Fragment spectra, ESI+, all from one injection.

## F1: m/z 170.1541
[111.1170,19] = C8H15+
[128.1435,100] = C8H18N+
[170.1541,77] = C10H20NO+ precursor
Annotation: C10H20NO+; most likely C10H19NO as [M+H]+. No structure assigned. (p = 0.92). Retention 712 s.

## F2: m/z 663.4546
[91.9039,6]
[327.0784,23]
[383.1407,39] = C22H24O4P+
[439.2037,58] = C26H32O4P+
[495.2663,100] = C30H40O4P+
[551.3282,54] = C34H48O4P+
[605.6052,3]
[607.3926,29] = C38H56O4P+
[641.3364,3]
[663.4514,10] = C42H64O4P+ precursor
Annotation: Putatively Tris(2,4-di-tert-butylphenyl)phosphate (C42H63O4P, [M+H]+): CC(C)(C)c1ccc(OP(=O)(Oc2ccc(C(C)(C)C)cc2C(C)(C)C)Oc2ccc(C(C)(C)C)cc2C(C)(C)C)c(C(C)(C)C)c1 A positional isomer or stereoisomer could give the same spectrum. Compound class: Organic acids and derivatives / Organic phosphoric acids and derivatives. Retention 712 s.

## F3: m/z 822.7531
[81.0701,24] = C6H9+
[83.0857,18] = C6H11+
[85.1014,14] = C6H13+
[95.0856,32] = C7H11+
[97.1014,11] = C7H13+
[109.1011,19] = C8H13+
[123.1168,8] = C9H15+
[239.2374,7] = C16H31O+
[549.4879,100] = C35H65O4+
[551.5032,58] = C35H67O4+
Annotation: Level 3: TG 48:1 | C51H96O6 | [M+NH4]+. Retention 713 s.

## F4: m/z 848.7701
[81.0701,32] = C6H9+
[83.0858,16] = C6H11+
[85.1014,13] = C6H13+
[95.0856,40] = C7H11+
[109.1013,20] = C8H13+
[123.1168,12] = C9H15+
[549.4854,11]
[551.5035,35] = C35H67O4+
[575.5038,100] = C37H67O4+
[577.5188,12] = C37H69O4+
Annotation: triacylglycerol; TG 50:2; C53H98O6; [M+NH4]+. Only the total of carbons and double bonds is known. Retention 714 s.

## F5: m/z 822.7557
[81.0700,22] = C6H9+
[83.0857,12] = C6H11+
[85.1014,10] = C6H13+
[95.0855,30] = C7H11+
[97.1011,14] = C7H13+
[109.1013,15] = C8H13+
[123.1169,9] = C9H15+
[135.1169,6] = C10H15+
[549.4879,100] = C35H65O4+
[551.5040,62] = C35H67O4+
Annotation: [M+NH4]+ of TG 48:1, C51H96O6 (rule-based lipid annotation). Sum composition; the individual chains are not resolved. Retention 716 s.

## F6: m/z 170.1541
[111.1169,21] = C8H15+
[128.1435,100] = C8H18N+
[170.1541,83] = C10H20NO+ precursor
Annotation: C10H20NO+; most likely C10H19NO as [M+H]+. No structure assigned. (p = 0.90). Retention 718 s.
Chance of each structure for C10H19NO [M+H]+: 30% N-oct-7-enylacetamide, C=CCCCCCCNC(C)=O | 70% not listed

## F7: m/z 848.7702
[81.0701,28] = C6H9+
[83.0857,13] = C6H11+
[85.1014,12] = C6H13+
[95.0857,35] = C7H11+
[97.1013,8] = C7H13+
[109.1013,19] = C8H13+
[549.4863,10] = C35H65O4+
[551.5040,38] = C35H67O4+
[575.5039,100] = C37H67O4+
[577.5175,11] = C37H69O4+
Annotation: Level 3: TG 50:2 | C53H98O6 | [M+NH4]+. Only the total of carbons and double bonds is known. Retention 720 s.

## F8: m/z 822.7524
[81.0701,21] = C6H9+
[83.0857,20] = C6H11+
[85.1012,13] = C6H13+
[95.0856,28] = C7H11+
[97.1012,13] = C7H13+
[109.1014,17] = C8H13+
[121.1012,8] = C9H13+
[123.1167,8] = C9H15+
[549.4877,100] = C35H65O4+
[551.5030,67] = C35H67O4+
Annotation: Level 3: TG 48:1 | C51H96O6 | [M+NH4]+. Retention 720 s.

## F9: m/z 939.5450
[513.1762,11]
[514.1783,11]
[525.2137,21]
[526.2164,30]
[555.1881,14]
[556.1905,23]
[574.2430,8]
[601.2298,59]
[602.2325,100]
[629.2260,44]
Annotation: Not annotated. Retention 721 s.

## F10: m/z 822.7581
[81.0701,23] = C6H9+
[83.0858,19] = C6H11+
[85.1014,15] = C6H13+
[95.0857,27] = C7H11+
[97.1015,14] = C7H13+
[109.1013,21] = C8H13+
[123.1169,11] = C9H15+
[523.4737,9] = C33H63O4+
[549.4882,100] = C35H65O4+
[551.5032,64] = C35H67O4+
Annotation: [M+NH4]+ of TG 48:1, C51H96O6 (rule-based lipid annotation). Sum composition; the individual chains are not resolved. Retention 721 s.

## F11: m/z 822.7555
[81.0701,27] = C6H9+
[83.0856,17] = C6H11+
[85.1012,17] = C6H13+
[95.0856,32] = C7H11+
[97.1013,15] = C7H13+
[109.1013,18] = C8H13+
[123.1171,9] = C9H15+
[239.2378,9] = C16H31O+
[549.4882,100] = C35H65O4+
[551.5033,63] = C35H67O4+
Annotation: triacylglycerol; TG 48:1; C51H96O6; [M+NH4]+. Sum composition; the individual chains are not resolved. Retention 722 s.

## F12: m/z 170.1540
[111.1169,23] = C8H15+
[128.1435,100] = C8H18N+
[170.1541,80] = C10H20NO+ precursor
Annotation: C10H20NO+; most likely C10H19NO as [M+H]+. No structure assigned. (p = 0.92). Retention 724 s.

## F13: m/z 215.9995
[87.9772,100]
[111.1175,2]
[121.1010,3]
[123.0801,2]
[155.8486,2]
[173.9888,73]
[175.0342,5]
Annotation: Not annotated. Retention 724 s.

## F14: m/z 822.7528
[81.0702,25] = C6H9+
[83.0858,17] = C6H11+
[85.1015,13] = C6H13+
[95.0857,29] = C7H11+
[97.1013,8] = C7H13+
[109.1013,15] = C8H13+
[123.1171,12] = C9H15+
[239.2375,7] = C16H31O+
[549.4880,100] = C35H65O4+
[551.5028,62] = C35H67O4+
Annotation: Lipid: TG 48:1 (C51H96O6, [M+NH4]+). Retention 725 s.

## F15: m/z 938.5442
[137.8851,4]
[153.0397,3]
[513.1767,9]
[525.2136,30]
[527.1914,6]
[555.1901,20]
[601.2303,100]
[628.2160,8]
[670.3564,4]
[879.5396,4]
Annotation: Unassigned. Retention 725 s.

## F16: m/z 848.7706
[81.0701,27] = C6H9+
[83.0857,14] = C6H11+
[85.1013,11] = C6H13+
[95.0856,31] = C7H11+
[109.1013,16] = C8H13+
[123.1172,7] = C9H15+
[549.4903,8] = C35H65O4+
[551.5042,36] = C35H67O4+
[575.5037,100] = C37H67O4+
[577.5191,11] = C37H69O4+
Annotation: Level 3: TG 50:2 | C53H98O6 | [M+NH4]+. Retention 725 s.

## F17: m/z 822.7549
[81.0701,31] = C6H9+
[83.0855,21] = C6H11+
[85.1014,16] = C6H13+
[95.0855,36] = C7H11+
[97.1013,12] = C7H13+
[109.1011,18] = C8H13+
[123.1170,9] = C9H15+
[239.2371,9] = C16H31O+
[549.4875,100] = C35H65O4+
[551.5030,68] = C35H67O4+
Annotation: [M+NH4]+ of TG 48:1, C51H96O6 (rule-based lipid annotation). Only the total of carbons and double bonds is known. Retention 728 s.

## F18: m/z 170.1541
[111.1170,21] = C8H15+
[128.1435,100] = C8H18N+
[170.1541,82] = C10H20NO+ precursor
Annotation: C10H20NO+; most likely C10H19NO as [M+H]+. No structure assigned. (p = 0.92). Retention 730 s.

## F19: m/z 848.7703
[81.0701,29] = C6H9+
[83.0858,15] = C6H11+
[85.1014,14] = C6H13+
[95.0856,35] = C7H11+
[97.1013,11] = C7H13+
[109.1013,18] = C8H13+
[123.1168,9] = C9H15+
[551.5040,44] = C35H67O4+
[575.5038,100] = C37H67O4+
[577.5186,12] = C37H69O4+
Annotation: triacylglycerol; TG 50:2; C53H98O6; [M+NH4]+. Sum composition; the individual chains are not resolved. Retention 730 s.

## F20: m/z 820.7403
[81.0701,24] = C6H9+
[83.0859,21] = C6H11+
[95.0856,32] = C7H11+
[97.1014,13] = C7H13+
[109.1013,13] = C8H13+
[121.1013,9] = C9H13+
[123.1171,9] = C9H15+
[135.1170,12] = C10H15+
[547.4722,49] = C35H63O4+
[549.4880,100] = C35H65O4+
Annotation: Level 3: TG 48:2 | C51H94O6 | [M+NH4]+. Only the total of carbons and double bonds is known. Retention 732 s.

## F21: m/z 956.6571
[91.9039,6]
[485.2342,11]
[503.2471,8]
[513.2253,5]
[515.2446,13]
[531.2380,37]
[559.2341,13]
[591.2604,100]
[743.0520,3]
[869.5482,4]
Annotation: No annotation. Retention 735 s.

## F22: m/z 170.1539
[111.1170,22] = C8H15+
[128.1435,100] = C8H18N+
[170.1541,87] = C10H20NO+ precursor
Annotation: C10H20NO+; most likely C10H19NO as [M+H]+. No structure assigned. (p = 0.92). Retention 735 s.

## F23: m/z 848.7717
[81.0702,31] = C6H9+
[83.0858,15] = C6H11+
[85.1015,12] = C6H13+
[95.0857,34] = C7H11+
[97.1013,11] = C7H13+
[109.1013,19] = C8H13+
[123.1171,10] = C9H15+
[551.5042,37] = C35H67O4+
[575.5042,100] = C37H67O4+
[577.5182,10] = C37H69O4+
Annotation: triacylglycerol; TG 50:2; C53H98O6; [M+NH4]+. Retention 736 s.

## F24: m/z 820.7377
[81.0702,27] = C6H9+
[83.0858,15] = C6H11+
[95.0856,22] = C7H11+
[97.1014,9] = C7H13+
[109.1014,12] = C8H13+
[121.1015,13] = C9H13+
[135.1173,11] = C10H15+
[237.2216,9] = C16H29O+
[547.4728,44] = C35H63O4+
[549.4877,100] = C35H65O4+
Annotation: Level 3: TG 48:2 | C51H94O6 | [M+NH4]+. Retention 736 s.

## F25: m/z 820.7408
[81.0702,27] = C6H9+
[83.0858,18] = C6H11+
[95.0856,26] = C7H11+
[97.1013,13] = C7H13+
[109.1014,15] = C8H13+
[121.1013,12] = C9H13+
[123.1169,10] = C9H15+
[135.1170,11] = C10H15+
[547.4725,47] = C35H63O4+
[549.4880,100] = C35H65O4+
Annotation: Lipid: TG 48:2 (C51H94O6, [M+NH4]+). Retention 738 s.

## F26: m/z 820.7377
[81.0702,25] = C6H9+
[83.0857,16] = C6H11+
[95.0857,24] = C7H11+
[97.1013,13] = C7H13+
[109.1013,15] = C8H13+
[121.1012,9] = C9H13+
[135.1167,12] = C10H15+
[237.2210,9] = C16H29O+
[547.4716,45] = C35H63O4+
[549.4874,100] = C35H65O4+
Annotation: triacylglycerol; TG 48:2; C51H94O6; [M+NH4]+. Retention 738 s.

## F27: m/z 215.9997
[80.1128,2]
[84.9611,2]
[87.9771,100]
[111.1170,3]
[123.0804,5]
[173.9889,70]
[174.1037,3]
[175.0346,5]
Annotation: Unknown. Retention 740 s.

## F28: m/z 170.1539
[111.1170,20] = C8H15+
[128.1435,100] = C8H18N+
[170.1541,84] = C10H20NO+ precursor
Annotation: C10H20NO+; most likely C10H19NO as [M+H]+. No structure assigned. (p = 0.90). Retention 741 s.
Chance of each structure for C10H19NO [M+H]+: 30% N-oct-7-enylacetamide, C=CCCCCCCNC(C)=O | 70% not listed

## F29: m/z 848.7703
[81.0702,34] = C6H9+
[83.0857,17] = C6H11+
[85.1015,12] = C6H13+
[95.0856,35] = C7H11+
[97.1013,10] = C7H13+
[109.1014,20] = C8H13+
[123.1169,10] = C9H15+
[551.5044,45] = C35H67O4+
[575.5038,100] = C37H67O4+
[577.5191,9] = C37H69O4+
Annotation: Lipid: TG 50:2 (C53H98O6, [M+NH4]+). Retention 742 s.

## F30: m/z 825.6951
[81.0701,13] = C6H9+
[83.0858,7] = C6H11+
[95.0856,14] = C7H11+
[109.1012,6] = C8H13+
[121.1014,5] = C9H13+
[547.4709,5]
[549.4897,8] = C35H65O4+
[569.4502,5]
[571.4711,13]
[825.6957,100] = C51H94NaO6+ precursor
Annotation: Tentative composition C51H94NaO6+. Retention 743 s.

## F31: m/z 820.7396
[81.0701,24] = C6H9+
[83.0859,16] = C6H11+
[95.0856,26] = C7H11+
[97.1014,12] = C7H13+
[109.1013,14] = C8H13+
[121.1013,14] = C9H13+
[135.1168,11] = C10H15+
[237.2215,11] = C16H29O+
[547.4727,47] = C35H63O4+
[549.4879,100] = C35H65O4+
Annotation: Level 3: TG 48:2 | C51H94O6 | [M+NH4]+. Only the total of carbons and double bonds is known. Retention 743 s.

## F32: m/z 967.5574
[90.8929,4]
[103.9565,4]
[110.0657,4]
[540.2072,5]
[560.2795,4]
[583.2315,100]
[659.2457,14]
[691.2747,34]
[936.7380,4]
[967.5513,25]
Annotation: Not annotated. Retention 745 s.

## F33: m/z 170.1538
[111.1169,20] = C8H15+
[128.1435,100] = C8H18N+
[170.1541,87] = C10H20NO+ precursor
Annotation: C10H20NO+; most likely C10H19NO as [M+H]+. No structure assigned. (p = 0.92). Retention 746 s.

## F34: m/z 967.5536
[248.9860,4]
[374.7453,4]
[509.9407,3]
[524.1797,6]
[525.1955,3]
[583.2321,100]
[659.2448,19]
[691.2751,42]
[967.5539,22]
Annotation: Not annotated. Retention 746 s.

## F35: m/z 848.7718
[81.0701,29] = C6H9+
[83.0858,16] = C6H11+
[85.1013,13] = C6H13+
[95.0857,33] = C7H11+
[97.1012,10] = C7H13+
[109.1013,19] = C8H13+
[123.1170,10] = C9H15+
[551.5040,45] = C35H67O4+
[575.5037,100] = C37H67O4+
[577.5190,10] = C37H69O4+
Annotation: triacylglycerol; TG 50:2; C53H98O6; [M+NH4]+. Retention 747 s.

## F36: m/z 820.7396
[81.0701,22] = C6H9+
[83.0858,15] = C6H11+
[95.0857,27] = C7H11+
[97.1013,13] = C7H13+
[109.1013,13] = C8H13+
[121.1012,14] = C9H13+
[123.1169,8] = C9H15+
[135.1169,10] = C10H15+
[547.4720,41] = C35H63O4+
[549.4878,100] = C35H65O4+
Annotation: Lipid: TG 48:2 (C51H94O6, [M+NH4]+). Sum composition; the individual chains are not resolved. Retention 749 s.

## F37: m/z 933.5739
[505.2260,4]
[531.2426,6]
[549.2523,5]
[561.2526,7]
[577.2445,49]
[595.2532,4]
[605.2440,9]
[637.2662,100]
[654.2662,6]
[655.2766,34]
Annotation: No confident match or formula. Retention 750 s.

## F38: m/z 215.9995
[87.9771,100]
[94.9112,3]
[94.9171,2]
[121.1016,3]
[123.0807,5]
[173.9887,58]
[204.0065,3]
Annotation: No confident match or formula. Retention 750 s.

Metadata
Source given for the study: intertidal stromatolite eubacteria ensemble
MS platform: Q Exactive
Preparation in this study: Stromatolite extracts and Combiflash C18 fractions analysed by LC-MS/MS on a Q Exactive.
Run details: setting: intertidal pool
Study: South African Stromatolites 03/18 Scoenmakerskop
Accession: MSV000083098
